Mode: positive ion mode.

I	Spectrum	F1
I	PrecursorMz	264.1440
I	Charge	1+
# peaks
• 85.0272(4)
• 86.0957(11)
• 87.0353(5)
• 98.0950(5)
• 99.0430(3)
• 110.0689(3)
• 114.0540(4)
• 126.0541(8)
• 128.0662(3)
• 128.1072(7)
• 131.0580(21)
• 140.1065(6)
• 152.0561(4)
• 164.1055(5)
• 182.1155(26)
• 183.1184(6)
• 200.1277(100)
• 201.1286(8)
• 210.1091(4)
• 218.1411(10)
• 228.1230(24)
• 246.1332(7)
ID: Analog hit: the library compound | CC(C)(C)C(N)C(=O)OCC(=O)C(O)C(O)C(O)CO | [M+H]+ | delta -30.0106 | -CH2O. (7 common, 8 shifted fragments) Ion C11H22NO6+, neutral C11H21NO6. Treat the relationship as a lead only. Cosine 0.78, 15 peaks. RT 22 s.
Fragment ions: 246.1332: C11H20NO5+ loss of H2O; 228.1230: C11H18NO4+ loss of 2 H2O; 200.1277: C10H18NO3+ loss of CH2O2 + H2O; 182.1155: C10H16NO2+ loss of CH6O4; 164.1055: C10H14NO+ loss of CH8O5; 140.1065: C8H14NO+ loss of C3H8O5; 128.1072: C7H14NO+ loss of C4H8O5; 126.0541: C6H8NO2+ loss of C5H14O4; 98.0950: C6H12N+ loss of C5H10O6; 86.0957: C5H12N+ loss of C6H10O6; 85.0272: C4H5O2+ loss of C7H17NO4

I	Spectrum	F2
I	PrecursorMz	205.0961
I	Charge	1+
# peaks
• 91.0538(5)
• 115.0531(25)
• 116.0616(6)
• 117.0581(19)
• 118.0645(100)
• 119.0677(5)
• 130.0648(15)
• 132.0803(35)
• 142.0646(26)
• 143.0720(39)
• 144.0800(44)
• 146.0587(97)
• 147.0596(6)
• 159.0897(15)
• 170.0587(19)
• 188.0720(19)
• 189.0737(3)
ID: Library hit: Tryptophan; C11H12N2O2; [M+H]+; NC(Cc1c[nH]c2ccccc12)C(=O)O. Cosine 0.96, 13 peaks. RT 59 s.
Fragment ions: 170.0587: C11H8NO+ loss of H2O + NH3; 146.0587: C9H8NO+ loss of C2H5NO; 144.0800: C10H10N+ loss of CH3NO2; 143.0720: C10H9N+•; 142.0646: C10H8N+ loss of CH5NO2; 132.0803: C9H10N+ from *Cc1c[nH]c2ccccc12; 130.0648: C9H8N+ indolylmethyl (quinolinium); 118.0645: C8H8N+ from *c1c[nH]c2ccccc12; 115.0531: C9H7+ loss of C2H6N2O2; 91.0538: C7H7+ loss of C4H6N2O2

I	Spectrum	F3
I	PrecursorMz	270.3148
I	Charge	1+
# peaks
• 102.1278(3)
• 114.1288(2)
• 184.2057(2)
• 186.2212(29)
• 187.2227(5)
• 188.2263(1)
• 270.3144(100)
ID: Composition C18H40N+; not identified further. Possibly formed in the source. RT 373 s.
Fragment ions: 270.3144: C18H40N+ precursor; 186.2212: C12H28N+ loss of C6H12; 184.2057: C12H26N+ loss of C6H14; 102.1278: C6H16N+ loss of C12H24

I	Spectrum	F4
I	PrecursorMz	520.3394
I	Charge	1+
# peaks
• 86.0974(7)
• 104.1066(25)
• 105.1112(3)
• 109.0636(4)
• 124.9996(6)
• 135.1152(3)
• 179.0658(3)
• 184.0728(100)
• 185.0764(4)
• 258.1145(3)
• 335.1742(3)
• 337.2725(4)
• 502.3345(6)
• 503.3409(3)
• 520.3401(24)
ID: LPC 18:2, C26H50NO7P, [M+H]+; lysophosphatidylcholine by its class-specific fragments. RT 376 s.
Fragment ions: 520.3401: C26H51NO7P+ precursor; 184.0728: C5H15NO4P+; 124.9996: C2H6O4P+; 104.1066: C5H14NO+

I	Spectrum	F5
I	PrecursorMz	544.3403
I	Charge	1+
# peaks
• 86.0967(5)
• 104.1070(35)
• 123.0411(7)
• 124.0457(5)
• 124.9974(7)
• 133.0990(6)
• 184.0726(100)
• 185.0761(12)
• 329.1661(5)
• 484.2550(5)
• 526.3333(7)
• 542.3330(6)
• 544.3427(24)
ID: Lipid: LPC 20:4 (C28H50NO7P, [M+H]+). RT 377 s.
Fragment ions: 544.3427: C28H51NO7P+ precursor; 184.0726: C5H15NO4P+; 104.1070: C5H14NO+; 86.0967: C5H12N+

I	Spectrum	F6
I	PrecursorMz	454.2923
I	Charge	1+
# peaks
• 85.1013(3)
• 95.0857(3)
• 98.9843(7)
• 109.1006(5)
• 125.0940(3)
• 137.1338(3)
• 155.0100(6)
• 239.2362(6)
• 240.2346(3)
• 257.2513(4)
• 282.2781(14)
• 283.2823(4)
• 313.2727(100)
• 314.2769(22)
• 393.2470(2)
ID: Lipid: LPE 16:0 (C21H44NO7P, [M+H]+). RT 385 s.
Fragment ions: 313.2727: C19H37O3+ loss of C2H8NO4P; 282.2781: C18H36NO+ loss of C3H9O6P; 239.2362: C16H31O+; 155.0100: C3H8O5P+; 109.1006: C8H13+; 98.9843: H4O4P+

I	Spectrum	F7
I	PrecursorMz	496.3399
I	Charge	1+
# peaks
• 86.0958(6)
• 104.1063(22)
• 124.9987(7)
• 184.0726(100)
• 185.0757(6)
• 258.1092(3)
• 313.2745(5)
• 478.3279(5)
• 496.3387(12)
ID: [M+H]+ of LPC 16:0, C24H50NO7P (rule-based lipid annotation). The spectrum gives chain length, not branching or attachment site. RT 388 s.
Fragment ions: 496.3387: C24H51NO7P+ precursor; 478.3279: C24H49NO6P+ loss of H2O; 184.0726: C5H15NO4P+; 124.9987: C2H6O4P+; 104.1063: C5H14NO+; 86.0958: C5H12N+

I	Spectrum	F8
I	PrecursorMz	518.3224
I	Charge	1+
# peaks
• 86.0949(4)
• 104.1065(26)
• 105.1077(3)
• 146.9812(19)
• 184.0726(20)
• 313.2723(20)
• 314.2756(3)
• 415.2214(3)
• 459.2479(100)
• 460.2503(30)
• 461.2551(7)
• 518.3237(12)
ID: Level 3: C24H50NO7P | [M+Na]+ | LPC 16:0 or isomer. Branching and the place of the chain on the backbone are not determined. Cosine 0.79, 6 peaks. RT 388 s.
Fragment ions: 518.3237: C24H50NNaO7P+ precursor; 459.2479: C21H41NaO7P+ loss of C3H9N; 415.2214: C19H37NaO6P+ loss of C5H13NO; 313.2723: C19H37O3+; 146.9812: C2H5NaO4P+; 104.1065: C5H14NO+

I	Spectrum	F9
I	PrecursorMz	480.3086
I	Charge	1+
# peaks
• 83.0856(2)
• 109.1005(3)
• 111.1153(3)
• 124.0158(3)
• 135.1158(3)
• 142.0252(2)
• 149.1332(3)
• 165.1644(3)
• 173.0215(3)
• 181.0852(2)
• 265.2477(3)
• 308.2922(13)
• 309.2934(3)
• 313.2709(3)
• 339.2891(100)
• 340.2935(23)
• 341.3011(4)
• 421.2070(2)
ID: Lipid: LPE 18:1 (C23H46NO7P, [M+H]+). Double-bond position and branching are not determined. RT 393 s.
Fragment ions: 339.2891: C21H39O3+ loss of C2H8NO4P; 308.2922: C20H38NO+ loss of C3H9O6P

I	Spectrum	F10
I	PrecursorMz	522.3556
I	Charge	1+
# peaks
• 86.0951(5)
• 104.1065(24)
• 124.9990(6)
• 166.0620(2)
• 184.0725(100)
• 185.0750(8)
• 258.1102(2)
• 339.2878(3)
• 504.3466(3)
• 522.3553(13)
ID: [M+H]+ of LPC 18:1, C26H52NO7P (rule-based lipid annotation). RT 398 s.
Fragment ions: 522.3553: C26H53NO7P+ precursor; 184.0725: C5H15NO4P+; 124.9990: C2H6O4P+; 104.1065: C5H14NO+; 86.0951: C5H12N+

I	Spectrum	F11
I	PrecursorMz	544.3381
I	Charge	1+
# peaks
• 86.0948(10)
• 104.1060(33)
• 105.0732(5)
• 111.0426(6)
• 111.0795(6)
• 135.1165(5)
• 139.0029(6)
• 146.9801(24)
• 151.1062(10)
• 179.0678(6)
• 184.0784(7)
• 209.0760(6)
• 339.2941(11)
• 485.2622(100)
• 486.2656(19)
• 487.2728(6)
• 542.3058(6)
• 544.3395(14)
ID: C26H52NNaO7P+; most likely C26H52NO7P as [M+Na]+. No structure assigned. Class: Glycerophospholipids. RT 398 s.
Fragment ions: 544.3395: C26H52NNaO7P+ precursor; 485.2622: C23H43NaO7P+ loss of C3H9N; 209.0760: C9H14NaO4+; 179.0678: C8H12NaO3+; 146.9801: C2H5NaO4P+; 135.1165: C10H15+; 111.0795: C7H11O+; 111.0426: C6H7O2+; 104.1060: C5H14NO+

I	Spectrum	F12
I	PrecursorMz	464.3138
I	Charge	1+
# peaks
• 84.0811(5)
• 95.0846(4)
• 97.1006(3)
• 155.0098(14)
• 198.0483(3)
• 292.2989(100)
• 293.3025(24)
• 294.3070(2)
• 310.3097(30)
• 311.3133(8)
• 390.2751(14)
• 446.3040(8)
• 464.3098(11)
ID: C23H47NO6P+; most likely C23H46NO6P as [M+H]+. No structure assigned. RT 403 s.
Chance of each structure for C23H46NO6P [M+H]+: CCCCCC=CCC=CCCCCCCCCNCCOP(=O)(O)OCC(O)CO (in silico) (0.14); something else (0.86)
Fragment ions: 464.3098: C23H47NO6P+ precursor; 390.2751: C20H41NO4P+ loss of C3H6O2; 310.3097: C20H40NO+ loss of C3H7O5P; 292.2989: C20H38N+ loss of C3H9O6P; 155.0098: C3H8O5P+; 95.0846: C7H11+; 84.0811: C5H10N+

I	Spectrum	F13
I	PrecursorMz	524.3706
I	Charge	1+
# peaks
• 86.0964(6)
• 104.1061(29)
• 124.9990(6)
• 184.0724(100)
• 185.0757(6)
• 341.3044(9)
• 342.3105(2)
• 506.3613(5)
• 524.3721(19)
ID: lysophosphatidylcholine; LPC 18:0; C26H54NO7P; [M+H]+. RT 424 s.
Fragment ions: 524.3721: C26H55NO7P+ precursor; 341.3044: C21H41O3+ loss of C5H14NO4P; 184.0724: C5H15NO4P+; 124.9990: C2H6O4P+; 104.1061: C5H14NO+; 86.0964: C5H12N+

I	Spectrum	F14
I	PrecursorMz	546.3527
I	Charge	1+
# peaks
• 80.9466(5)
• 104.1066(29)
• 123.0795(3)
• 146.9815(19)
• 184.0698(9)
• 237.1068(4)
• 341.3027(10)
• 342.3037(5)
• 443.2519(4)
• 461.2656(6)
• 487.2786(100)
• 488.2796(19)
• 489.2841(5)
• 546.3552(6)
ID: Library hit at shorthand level: LPC 18:0 | C26H54NO7P | [M+Na]+. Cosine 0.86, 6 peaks. RT 424 s.
Fragment ions: 546.3552: C26H54NNaO7P+ precursor; 487.2786: C23H45NaO7P+ loss of C3H9N; 443.2519: C21H41NaO6P+ loss of C5H13NO; 341.3027: C21H41O3+; 146.9815: C2H5NaO4P+; 104.1066: C5H14NO+

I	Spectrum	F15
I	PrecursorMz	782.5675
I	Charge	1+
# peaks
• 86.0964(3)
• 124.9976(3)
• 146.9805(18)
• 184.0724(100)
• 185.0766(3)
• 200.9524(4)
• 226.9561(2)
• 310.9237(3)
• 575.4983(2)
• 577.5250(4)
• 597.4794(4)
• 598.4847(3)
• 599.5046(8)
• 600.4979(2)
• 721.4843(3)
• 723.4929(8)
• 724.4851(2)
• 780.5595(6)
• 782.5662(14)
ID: Composition C42H82NNaO8P+; not identified further. Class: Glycerophospholipids. RT 529 s.
Fragment ions: 723.4929: C39H73NaO8P+ loss of C3H9N; 146.9805: C2H5NaO4P+

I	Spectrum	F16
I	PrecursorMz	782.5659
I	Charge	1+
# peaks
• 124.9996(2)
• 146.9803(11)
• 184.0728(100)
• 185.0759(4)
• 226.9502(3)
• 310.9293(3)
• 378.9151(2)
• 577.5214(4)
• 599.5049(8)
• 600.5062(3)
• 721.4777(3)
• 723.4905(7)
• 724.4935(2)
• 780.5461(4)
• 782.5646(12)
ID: Composition C42H82NNaO8P+; not identified further. RT 534 s.
Fragment ions: 782.5646: C42H82NNaO8P+ precursor; 723.4905: C39H73NaO8P+ loss of C3H9N; 146.9803: C2H5NaO4P+

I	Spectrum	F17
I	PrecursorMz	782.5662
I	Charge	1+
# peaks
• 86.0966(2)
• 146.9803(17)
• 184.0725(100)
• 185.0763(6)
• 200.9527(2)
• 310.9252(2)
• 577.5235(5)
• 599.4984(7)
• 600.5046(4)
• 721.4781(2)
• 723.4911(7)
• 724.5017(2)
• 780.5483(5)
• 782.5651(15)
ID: Composition C42H82NNaO8P+; not identified further. RT 537 s.
Fragment ions: 782.5651: C42H82NNaO8P+ precursor; 723.4911: C39H73NaO8P+ loss of C3H9N; 146.9803: C2H5NaO4P+

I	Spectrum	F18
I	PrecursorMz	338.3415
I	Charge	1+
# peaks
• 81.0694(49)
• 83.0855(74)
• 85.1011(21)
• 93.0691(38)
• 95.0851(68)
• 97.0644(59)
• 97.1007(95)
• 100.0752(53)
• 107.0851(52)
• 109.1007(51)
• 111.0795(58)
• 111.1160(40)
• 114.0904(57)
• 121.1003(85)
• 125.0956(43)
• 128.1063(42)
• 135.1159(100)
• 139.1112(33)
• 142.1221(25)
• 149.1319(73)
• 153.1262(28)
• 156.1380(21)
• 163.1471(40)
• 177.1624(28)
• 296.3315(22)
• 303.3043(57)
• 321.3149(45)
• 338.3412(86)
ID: Composition C22H44NO+; not identified further. Class: Fatty Acyls. RT 551 s.
Fragment ions: 338.3412: C22H44NO+ precursor; 321.3149: C22H41O+ loss of NH3; 303.3043: C22H39+ loss of H2O + NH3; 296.3315: C20H42N+ loss of C2H2O; 177.1624: C13H21+ loss of C9H23NO; 163.1471: C12H19+ loss of C10H25NO; 156.1380: C9H18NO+ loss of C13H26; 153.1262: C10H17O+ loss of C12H27N; 149.1319: C11H17+ loss of C11H27NO; 142.1221: C8H16NO+ loss of C14H28; 139.1112: C9H15O+ loss of C13H29N; 135.1159: C10H15+; 128.1063: C7H14NO+; 125.0956: C8H13O+; 121.1003: C9H13+; 114.0904: C6H12NO+; 111.1160: C8H15+; 111.0795: C7H11O+; 109.1007: C8H13+; 107.0851: C8H11+; 100.0752: C5H10NO+; 97.1007: C7H13+; 97.0644: C6H9O+; 95.0851: C7H11+; 93.0691: C7H9+; 85.1011: C6H13+; 83.0855: C6H11+; 81.0694: C6H9+

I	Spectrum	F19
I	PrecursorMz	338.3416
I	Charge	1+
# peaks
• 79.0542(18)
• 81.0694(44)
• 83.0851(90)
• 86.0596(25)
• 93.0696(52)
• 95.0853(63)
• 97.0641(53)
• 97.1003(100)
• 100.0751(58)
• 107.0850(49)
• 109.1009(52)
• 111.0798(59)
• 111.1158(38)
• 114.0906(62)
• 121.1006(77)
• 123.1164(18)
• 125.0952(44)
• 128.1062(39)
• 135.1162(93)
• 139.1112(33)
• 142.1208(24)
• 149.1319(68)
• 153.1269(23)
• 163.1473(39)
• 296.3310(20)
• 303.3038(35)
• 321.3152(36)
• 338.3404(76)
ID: Composition C22H44NO+; not identified further. Class: Fatty Acyls. RT 554 s.
Fragment ions: 338.3404: C22H44NO+ precursor; 321.3152: C22H41O+ loss of NH3; 303.3038: C22H39+ loss of H2O + NH3; 296.3310: C20H42N+ loss of C2H2O; 163.1473: C12H19+ loss of C10H25NO; 153.1269: C10H17O+ loss of C12H27N; 149.1319: C11H17+ loss of C11H27NO; 139.1112: C9H15O+ loss of C13H29N; 135.1162: C10H15+; 128.1062: C7H14NO+; 125.0952: C8H13O+; 123.1164: C9H15+; 121.1006: C9H13+; 114.0906: C6H12NO+; 111.1158: C8H15+; 111.0798: C7H11O+; 109.1009: C8H13+; 107.0850: C8H11+; 100.0751: C5H10NO+; 97.1003: C7H13+; 97.0641: C6H9O+; 95.0853: C7H11+; 93.0696: C7H9+; 86.0596: C4H8NO+; 83.0851: C6H11+; 81.0694: C6H9+; 79.0542: C6H7+

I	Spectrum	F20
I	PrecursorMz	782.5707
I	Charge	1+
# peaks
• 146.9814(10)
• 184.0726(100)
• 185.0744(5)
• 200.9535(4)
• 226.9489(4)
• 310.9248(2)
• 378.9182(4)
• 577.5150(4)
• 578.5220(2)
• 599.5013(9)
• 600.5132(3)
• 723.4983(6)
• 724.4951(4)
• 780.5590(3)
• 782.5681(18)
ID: Composition C42H82NNaO8P+; not identified further. Class: Glycerophospholipids. RT 569 s.
Fragment ions: 782.5681: C42H82NNaO8P+ precursor; 146.9814: C2H5NaO4P+

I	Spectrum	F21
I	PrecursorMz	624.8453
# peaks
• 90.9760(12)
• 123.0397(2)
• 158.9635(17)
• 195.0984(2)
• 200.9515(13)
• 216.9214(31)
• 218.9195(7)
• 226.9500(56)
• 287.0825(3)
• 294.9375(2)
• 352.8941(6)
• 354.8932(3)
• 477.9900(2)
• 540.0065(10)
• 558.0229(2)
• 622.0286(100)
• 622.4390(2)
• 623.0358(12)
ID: No annotation. RT 651 s.

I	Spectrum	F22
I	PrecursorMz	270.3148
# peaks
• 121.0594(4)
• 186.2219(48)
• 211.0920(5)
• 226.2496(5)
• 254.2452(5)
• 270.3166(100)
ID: Not annotated. RT 681 s.

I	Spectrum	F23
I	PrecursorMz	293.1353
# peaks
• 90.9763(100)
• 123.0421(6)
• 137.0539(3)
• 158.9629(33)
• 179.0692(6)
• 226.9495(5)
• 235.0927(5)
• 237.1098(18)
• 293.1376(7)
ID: Unassigned. RT 684 s.

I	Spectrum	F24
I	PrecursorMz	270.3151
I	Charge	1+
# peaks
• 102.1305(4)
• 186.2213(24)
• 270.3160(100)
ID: Composition C18H40N+; not identified further. RT 687 s.
Fragment ions: 270.3160: C18H40N+ precursor; 186.2213: C12H28N+ loss of C6H12

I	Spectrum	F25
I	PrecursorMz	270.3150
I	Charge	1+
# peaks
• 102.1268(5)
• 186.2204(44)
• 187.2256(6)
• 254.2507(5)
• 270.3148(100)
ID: Composition C18H40N+; not identified further. RT 696 s.
Fragment ions: 270.3148: C18H40N+ precursor; 186.2204: C12H28N+ loss of C6H12; 102.1268: C6H16N+ loss of C12H24

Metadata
Species: Mus musculus
Instrument: maXis
Preparation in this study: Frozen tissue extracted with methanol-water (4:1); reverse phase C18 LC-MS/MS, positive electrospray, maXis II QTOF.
Sex: male
Treatment: gavage of labeled Tyr-CA
Latitude and longitude as deposited: 32.88 N, 117.23 W
Medium: normal chow
Material: colon
Method: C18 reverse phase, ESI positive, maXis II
Extract: methanol-water (4:1)
Data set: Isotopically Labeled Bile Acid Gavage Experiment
